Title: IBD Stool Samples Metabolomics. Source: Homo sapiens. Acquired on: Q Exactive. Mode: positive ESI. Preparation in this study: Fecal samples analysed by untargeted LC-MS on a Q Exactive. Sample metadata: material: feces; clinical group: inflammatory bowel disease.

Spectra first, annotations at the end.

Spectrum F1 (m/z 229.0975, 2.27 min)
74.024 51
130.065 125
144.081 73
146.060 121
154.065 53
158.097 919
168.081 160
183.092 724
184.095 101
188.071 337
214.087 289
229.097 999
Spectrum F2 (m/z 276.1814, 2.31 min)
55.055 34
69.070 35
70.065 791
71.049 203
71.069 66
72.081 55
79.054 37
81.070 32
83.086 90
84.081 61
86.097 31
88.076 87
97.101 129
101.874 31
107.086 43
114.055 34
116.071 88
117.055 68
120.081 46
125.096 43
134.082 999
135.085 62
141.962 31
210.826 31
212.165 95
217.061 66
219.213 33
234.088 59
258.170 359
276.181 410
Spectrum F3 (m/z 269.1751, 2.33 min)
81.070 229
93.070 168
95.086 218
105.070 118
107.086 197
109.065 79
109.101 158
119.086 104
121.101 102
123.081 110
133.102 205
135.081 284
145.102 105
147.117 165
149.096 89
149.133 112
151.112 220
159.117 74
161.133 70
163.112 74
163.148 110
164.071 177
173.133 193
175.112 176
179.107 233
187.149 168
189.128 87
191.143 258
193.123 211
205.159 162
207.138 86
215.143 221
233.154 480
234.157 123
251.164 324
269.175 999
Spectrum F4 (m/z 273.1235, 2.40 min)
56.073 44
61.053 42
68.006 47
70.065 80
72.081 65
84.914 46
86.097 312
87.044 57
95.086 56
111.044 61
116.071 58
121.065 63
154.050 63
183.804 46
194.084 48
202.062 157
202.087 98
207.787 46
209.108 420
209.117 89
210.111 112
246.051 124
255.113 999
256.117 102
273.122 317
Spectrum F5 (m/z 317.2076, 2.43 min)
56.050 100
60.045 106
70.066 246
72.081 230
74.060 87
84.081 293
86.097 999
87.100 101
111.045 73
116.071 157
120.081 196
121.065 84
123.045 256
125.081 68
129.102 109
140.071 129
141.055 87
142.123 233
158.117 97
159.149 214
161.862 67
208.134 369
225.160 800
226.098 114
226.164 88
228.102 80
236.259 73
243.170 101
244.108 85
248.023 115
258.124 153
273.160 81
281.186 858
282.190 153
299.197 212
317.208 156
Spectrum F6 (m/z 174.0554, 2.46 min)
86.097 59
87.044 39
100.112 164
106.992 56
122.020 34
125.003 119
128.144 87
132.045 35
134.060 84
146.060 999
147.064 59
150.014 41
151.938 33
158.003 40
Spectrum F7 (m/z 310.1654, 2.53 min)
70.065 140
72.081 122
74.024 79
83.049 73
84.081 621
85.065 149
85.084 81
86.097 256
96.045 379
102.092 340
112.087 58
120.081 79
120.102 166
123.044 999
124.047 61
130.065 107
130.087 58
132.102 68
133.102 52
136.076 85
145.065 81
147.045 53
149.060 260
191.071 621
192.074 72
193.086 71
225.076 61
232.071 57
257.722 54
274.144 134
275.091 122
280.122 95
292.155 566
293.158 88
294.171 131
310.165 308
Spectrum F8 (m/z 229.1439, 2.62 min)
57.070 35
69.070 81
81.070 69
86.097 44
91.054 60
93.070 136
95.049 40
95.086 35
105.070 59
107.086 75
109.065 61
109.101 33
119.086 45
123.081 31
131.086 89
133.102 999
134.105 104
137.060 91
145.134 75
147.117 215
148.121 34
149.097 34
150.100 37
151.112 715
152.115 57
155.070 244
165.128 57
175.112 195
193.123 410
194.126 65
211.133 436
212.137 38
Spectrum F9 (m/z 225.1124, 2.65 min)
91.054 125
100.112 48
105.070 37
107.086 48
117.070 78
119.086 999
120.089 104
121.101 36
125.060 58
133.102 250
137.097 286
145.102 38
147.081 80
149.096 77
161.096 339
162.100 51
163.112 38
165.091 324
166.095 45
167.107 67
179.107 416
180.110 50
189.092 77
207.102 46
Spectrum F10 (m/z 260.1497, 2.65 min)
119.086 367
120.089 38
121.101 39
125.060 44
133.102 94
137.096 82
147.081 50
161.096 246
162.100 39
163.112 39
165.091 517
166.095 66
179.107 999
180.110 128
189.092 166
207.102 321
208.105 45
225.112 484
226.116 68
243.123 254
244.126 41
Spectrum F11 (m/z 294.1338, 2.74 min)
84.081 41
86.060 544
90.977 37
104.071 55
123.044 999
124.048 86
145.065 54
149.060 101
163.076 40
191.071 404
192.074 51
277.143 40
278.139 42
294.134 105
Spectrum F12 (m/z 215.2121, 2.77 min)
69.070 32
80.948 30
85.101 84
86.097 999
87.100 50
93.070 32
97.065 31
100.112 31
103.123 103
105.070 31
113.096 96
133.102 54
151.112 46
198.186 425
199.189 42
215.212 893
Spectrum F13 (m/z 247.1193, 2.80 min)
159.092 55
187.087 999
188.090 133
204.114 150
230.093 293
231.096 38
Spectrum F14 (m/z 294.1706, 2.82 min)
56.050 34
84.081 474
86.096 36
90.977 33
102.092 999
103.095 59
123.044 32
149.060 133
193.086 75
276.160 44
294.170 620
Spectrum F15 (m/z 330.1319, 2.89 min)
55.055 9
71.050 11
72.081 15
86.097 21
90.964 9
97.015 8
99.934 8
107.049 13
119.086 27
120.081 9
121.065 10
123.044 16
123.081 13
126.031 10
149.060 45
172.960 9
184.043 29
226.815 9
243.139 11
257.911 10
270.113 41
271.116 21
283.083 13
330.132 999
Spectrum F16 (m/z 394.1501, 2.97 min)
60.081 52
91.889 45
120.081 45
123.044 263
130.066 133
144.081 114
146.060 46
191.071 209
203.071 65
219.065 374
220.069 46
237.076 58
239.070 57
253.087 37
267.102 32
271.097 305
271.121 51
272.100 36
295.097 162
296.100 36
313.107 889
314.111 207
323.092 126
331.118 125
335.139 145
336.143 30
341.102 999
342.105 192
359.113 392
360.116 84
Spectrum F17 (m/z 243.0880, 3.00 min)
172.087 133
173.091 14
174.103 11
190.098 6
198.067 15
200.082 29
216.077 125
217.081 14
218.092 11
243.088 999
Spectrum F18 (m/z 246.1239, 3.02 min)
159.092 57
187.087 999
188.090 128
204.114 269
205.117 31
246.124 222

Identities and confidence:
F1 (229.0975): Ion formula C13H13N2O2+; adduct and structure open. Estimated probability 1.00.
Peak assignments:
  74.024: C2H4NO2+
  130.065: C9H8N+ (C4H5NO2 lost)
  144.081: C10H10N+ (C3H3NO2 lost)
  146.060: C9H8NO+ (C4H5NO lost)
  154.065: C11H8N+ (C2H5NO2 lost)
  158.097: C11H12N+ (C2HNO2 lost)
  168.081: C12H10N+ (CH3NO2 lost)
  183.092: C12H11N2+ (CH2O2 lost)
  188.071: C11H10NO2+ (C2H3N lost)
  229.097: C13H13N2O2+ precursor
F2 (276.1814): Likely formula C13H25NO5 ([M+H]+, ion C13H26NO5+). Estimated probability 0.97.
Peak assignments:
  70.065: C4H8N+
  71.049: C4H7O+
  72.081: C4H10N+
  83.086: C6H11+
  84.081: C5H10N+
  88.076: C4H10NO+
  97.101: C7H13+
  107.086: C8H11+
  116.071: C5H10NO2+
  117.055: C5H9O3+
  120.081: C8H10N+
  125.096: C8H13O+
  134.082: C5H12NO3+
  212.165: C12H22NO2+ (CH2O2 + H2O lost)
  258.170: C13H24NO4+ (H2O lost)
  276.181: C13H26NO5+ precursor
F3 (269.1751): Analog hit: Dihydroartemisinin | CC1CCC2C(C)C(O)OC3OC4(C)CCC1C32OO4 | [M+H-H2O]+ | delta +2.0157 | +H2. Ion formula C15H25O4+. The scaffold is a hypothesis.
Peak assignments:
  81.070: C6H9+
  93.070: C7H9+
  95.086: C7H11+
  105.070: C8H9+
  107.086: C8H11+
  109.065: C7H9O+
  109.101: C8H13+
  119.086: C9H11+
  121.101: C9H13+
  123.081: C8H11O+
  133.102: C10H13+
  135.081: C9H11O+
  145.102: C11H13+
  147.117: C11H15+
  149.096: C10H13O+
  149.133: C11H17+
  151.112: C10H15O+
  159.117: C12H15+
  161.133: C12H17+
  163.112: C11H15O+
  163.148: C12H19+
  173.133: C13H17+ (C2H8O4 lost)
  175.112: C12H15O+ (C3H10O3 lost)
  187.149: C14H19+ (CH6O4 lost)
  189.128: C13H17O+ (C2H8O3 lost)
  191.143: C13H19O+ (C2H6O3 lost)
  193.123: C12H17O2+ (C3H8O2 lost)
  205.159: C14H21O+ (CH2O2 + H2O lost)
  207.138: C13H19O2+ (C2H6O2 lost)
  215.143: C15H19O+ (3 H2O lost)
  233.154: C15H21O2+ (2 H2O lost)
  251.164: C15H23O3+ (H2O lost)
  269.175: C15H25O4+ precursor
F4 (273.1235): Ion formula C15H17N2O3+; adduct and structure open. Estimated probability 0.97.
Peak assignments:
  70.065: C4H8N+
  72.081: C4H10N+
  86.097: C5H12N+
  87.044: C4H7O2+
  95.086: C7H11+
  111.044: C6H7O2+
  116.071: C5H10NO2+
  121.065: C8H9O+
  154.050: C7H8NO3+
  202.087: C12H12NO2+ (C3H5NO lost)
  209.108: C14H13N2+ (CH2O2 + H2O lost)
  255.113: C15H15N2O2+ (H2O lost)
  273.122: C15H17N2O3+ precursor
F5 (317.2076): Tentative composition C15H29N2O5+. Estimated probability 0.80.
Peak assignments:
  56.050: C3H6N+
  60.045: C2H6NO+
  70.066: C4H8N+
  72.081: C4H10N+
  74.060: C3H8NO+
  84.081: C5H10N+
  86.097: C5H12N+
  111.045: C6H7O2+
  116.071: C5H10NO2+
  120.081: C8H10N+
  121.065: C8H9O+
  123.045: C7H7O2+
  129.102: C6H13N2O+
  140.071: C7H10NO2+
  141.055: C7H9O3+
  142.123: C8H16NO+
  158.117: C8H16NO2+
  159.149: C8H19N2O+
  208.134: C12H18NO2+
  225.160: C12H21N2O2+ (C3H8O3 lost)
  243.170: C12H23N2O3+ (C3H6O2 lost)
  281.186: C15H25N2O3+ (2 H2O lost)
  299.197: C15H27N2O4+ (H2O lost)
  317.208: C15H29N2O5+ precursor
F6 (174.0554): Likely formula C10H7NO2 ([M+H]+, ion C10H8NO2+). Estimated probability 0.95.
Ranked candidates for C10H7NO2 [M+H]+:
  2-quinolinecarboxylic acid, O=C(O)c1ccc2ccccc2n1: 0.32
  something else: 0.68
Peak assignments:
  146.060: C9H8NO+ (CO lost)
F7 (310.1654): Ion formula C16H24NO5+; adduct and structure open.
Peak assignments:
  70.065: C4H8N+
  72.081: C4H10N+
  74.024: C2H4NO2+
  83.049: C5H7O+
  84.081: C5H10N+
  85.065: C5H9O+
  86.097: C5H12N+
  96.045: C5H6NO+
  102.092: C5H12NO+
  120.081: C8H10N+
  120.102: C5H14NO2+
  123.044: C7H7O2+
  130.065: C9H8N+
  130.087: C6H12NO2+
  132.102: C6H14NO2+
  133.102: C10H13+
  136.076: C8H10NO+
  145.065: C10H9O+
  147.045: C9H7O2+
  149.060: C9H9O2+
  191.071: C11H11O3+
  193.086: C11H13O3+
  225.076: C11H13O5+ (C5H11N lost)
  274.144: C16H20NO3+ (2 H2O lost)
  292.155: C16H22NO4+ (H2O lost)
  310.165: C16H24NO5+ precursor
F8 (229.1439): Likely formula C12H20O4 ([M+H]+, ion C12H21O4+).
Ranked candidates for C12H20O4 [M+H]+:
  11-hydroxy-9,10-dihydrojasmonic acid, CC(O)CCCC1C(=O)CCC1CC(=O)O: 0.09
  12-hydroxy-9,10-dihydrojasmonic acid, O=C(O)CC1CCC(=O)C1CCCCCO: 0.06
  CCC(O)CCC1C(=O)CCC1CC(=O)O (in silico): 0.03
  something else: 0.82
Peak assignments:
  69.070: C5H9+
  81.070: C6H9+
  91.054: C7H7+
  93.070: C7H9+
  95.049: C6H7O+
  105.070: C8H9+
  107.086: C8H11+
  109.065: C7H9O+
  119.086: C9H11+
  131.086: C10H11+ (C2H10O4 lost)
  133.102: C10H13+ (C2H8O4 lost)
  147.117: C11H15+ (CH6O4 lost)
  151.112: C10H15O+ (C2H6O3 lost)
  155.070: C8H11O3+ (C4H10O lost)
  165.128: C11H17O+ (CH2O2 + H2O lost)
  175.112: C12H15O+ (3 H2O lost)
  193.123: C12H17O2+ (2 H2O lost)
  211.133: C12H19O3+ (H2O lost)
F9 (225.1124): Ion formula C12H17O4+; adduct and structure open. Estimated probability 1.00.
Peak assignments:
  91.054: C7H7+
  107.086: C8H11+
  117.070: C9H9+
  119.086: C9H11+
  125.060: C7H9O2+
  133.102: C10H13+ (C2H4O4 lost)
  137.097: C9H13O+ (C3H4O3 lost)
  147.081: C10H11O+ (C2H6O3 lost)
  149.096: C10H13O+ (C2H4O3 lost)
  161.096: C11H13O+ (CH2O2 + H2O lost)
  165.091: C10H13O2+ (C2H4O2 lost)
  167.107: C10H15O2+ (C2H2O2 lost)
  179.107: C11H15O2+ (CH2O2 lost)
  189.092: C12H13O2+ (2 H2O lost)
  207.102: C12H15O3+ (H2O lost)
F10 (260.1497): Ion formula C12H22NO5+; adduct and structure open. Estimated probability 1.00.
Peak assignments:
  119.086: C9H11+
  125.060: C7H9O2+
  133.102: C10H13+
  137.096: C9H13O+
  147.081: C10H11O+
  161.096: C11H13O+ (CH9NO4 lost)
  165.091: C10H13O2+ (C2H9NO3 lost)
  179.107: C11H15O2+ (CH7NO3 lost)
  189.092: C12H13O2+ (H9NO3 lost)
  207.102: C12H15O3+ (2 H2O + NH3 lost)
  225.112: C12H17O4+ (H2O + NH3 lost)
  243.123: C12H19O5+ (NH3 lost)
F11 (294.1338): Ion formula C15H20NO5+; adduct and structure open.
Peak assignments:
  84.081: C5H10N+
  86.060: C4H8NO+
  104.071: C4H10NO2+
  123.044: C7H7O2+
  145.065: C10H9O+
  149.060: C9H9O2+
  191.071: C11H11O3+
  294.134: C15H20NO5+ precursor
F12 (215.2121): Likely formula C12H26N2O ([M+H]+, ion C12H27N2O+).
Peak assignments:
  85.101: C6H13+
  86.097: C5H12N+
  103.123: C5H15N2+
  113.096: C7H13O+
  198.186: C12H24NO+ (NH3 lost)
  215.212: C12H27N2O+ precursor
F13 (247.1193): Likely formula C12H14N4O2 ([M+H]+, ion C12H15N4O2+). Estimated probability 0.99.
Peak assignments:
  159.092: C10H11N2+ (C2H4N2O2 lost)
  187.087: C11H11N2O+ (CH4N2O lost)
  204.114: C11H14N3O+ (HNCO lost)
  230.093: C12H12N3O2+ (NH3 lost)
F14 (294.1706): Ion formula C16H24NO4+; adduct and structure open. Estimated probability 1.00.
Peak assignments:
  84.081: C5H10N+
  102.092: C5H12NO+
  149.060: C9H9O2+
  193.086: C11H13O3+
  276.160: C16H22NO3+ (H2O lost)
  294.170: C16H24NO4+ precursor
F15 (330.1319): Ion formula C16H21NNaO5+; adduct and structure open. This ion alone may not settle the call.
Peak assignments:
  55.055: C4H7+
  71.050: C4H7O+
  72.081: C4H10N+
  86.097: C5H12N+
  107.049: C7H7O+
  119.086: C9H11+
  120.081: C8H10N+
  121.065: C8H9O+
  123.044: C7H7O2+
  123.081: C8H11O+
  126.031: C7H5NNa+
  149.060: C9H9O2+
  243.139: C16H19O2+ (H2NNaO3 lost)
  270.113: C16H16NO3+ (H5NaO2 lost)
  330.132: C16H21NNaO5+ precursor
F16 (394.1501): Likely formula C19H20O8 ([M+NH4]+, ion C19H24NO8+). Estimated probability 0.97.
Peak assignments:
  123.044: C7H7O2+
  191.071: C11H11O3+
  203.071: C12H11O3+
  219.065: C12H11O4+
  237.076: C12H13O5+
  271.097: C16H15O4+
  295.097: C18H15O4+ (CH9NO4 lost)
  313.107: C18H17O5+ (CH7NO3 lost)
  323.092: C19H15O5+ (H9NO3 lost)
  331.118: C18H19O6+ (CH5NO2 lost)
  341.102: C19H17O6+ (2 H2O + NH3 lost)
  359.113: C19H19O7+ (H2O + NH3 lost)
F17 (243.0880): [M+H]+ of lumichrome (C12H10N4O2); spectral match. Cc1cc2nc3[nH]c(=O)[nH]c(=O)c3nc2cc1C.
Peak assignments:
  172.087: C10H10N3+ (C2HNO2 lost)
  198.067: C11H8N3O+ (CH3NO lost)
  200.082: C11H10N3O+ (HNCO lost)
  216.077: C11H10N3O2+ (HCN lost)
  243.088: C12H11N4O2+ precursor
F18 (246.1239): Likely formula C13H15N3O2 ([M+H]+, ion C13H16N3O2+). Estimated probability 0.98.
Ranked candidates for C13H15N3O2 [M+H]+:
  N-(1,5-dimethyl-2-oxo-3H-1,4-benzodiazepin-3-yl)acetamide, CC(=O)NC1N=C(C)c2ccccc2N(C)C1=O: 0.04
  CC(=O)NC1CC2C(=O)Nc3ccccc3N2C1: 0.04
  4-Acetamidoantipyrine, CC(=O)Nc1c(C)n(C)n(-c2ccccc2)c1=O: 0.03
  something else: 0.89
Peak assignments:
  159.092: C10H11N2+ (C3H5NO2 lost)
  187.087: C11H11N2O+ (C2H5NO lost)
  204.114: C11H14N3O+ (C2H2O lost)
  246.124: C13H16N3O2+ precursor
